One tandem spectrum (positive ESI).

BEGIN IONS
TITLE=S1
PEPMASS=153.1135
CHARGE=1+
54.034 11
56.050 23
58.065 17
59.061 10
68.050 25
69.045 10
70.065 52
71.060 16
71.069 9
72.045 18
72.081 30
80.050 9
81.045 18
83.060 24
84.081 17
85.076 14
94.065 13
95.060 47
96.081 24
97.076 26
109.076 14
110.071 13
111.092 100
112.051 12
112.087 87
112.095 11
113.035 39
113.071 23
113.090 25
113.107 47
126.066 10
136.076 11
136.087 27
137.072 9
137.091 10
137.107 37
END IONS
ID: Ion formula C7H13N4+; adduct and structure open. Estimated probability 0.93. Eluted at 4.8 min.
Annotated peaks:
- 54.034 C3H4N+ loss of C4H9N3
- 56.050 C3H6N+ loss of C4H7N3
- 58.065 C3H8N+ loss of C4H5N3
- 59.061 C2H7N2+ loss of C5H6N2
- 68.050 C4H6N+ loss of C3H7N3
- 69.045 C3H5N2+ loss of C4H8N2
- 70.065 C4H8N+ loss of C3H5N3
- 71.060 C3H7N2+ loss of C4H6N2
- 72.081 C4H10N+ loss of C3H3N3
- 80.050 C5H6N+ loss of C2H7N3
- 81.045 C4H5N2+ loss of C3H8N2
- 83.060 C4H7N2+ loss of C3H6N2
- 84.081 C5H10N+ loss of C2H3N3
- 85.076 C4H9N2+ loss of C3H4N2
- 94.065 C6H8N+ loss of CH5N3
- 95.060 C5H7N2+ loss of C2H6N2
- 96.081 C6H10N+ loss of CH3N3
- 97.076 C5H9N2+ loss of C2H4N2
- 109.076 C6H9N2+ loss of CH4N2
- 110.071 C5H8N3+ loss of C2H5N
- 111.092 C6H11N2+ loss of CH2N2
- 112.087 C5H10N3+ loss of C2H3N
- 113.107 C6H13N2+ loss of CN2
- 136.087 C7H10N3+ loss of NH3

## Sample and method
Sample origin: Mus musculus
MS platform: Q Exactive
Sample: method: reverse phase C8, positive ESI, Q Exactive Plus, ddMS2; time: 12 days post infection; material: cecum tissue; treatment: uninfected control; health: healthy
Title: Mice GIMap Large-Intestine Positive
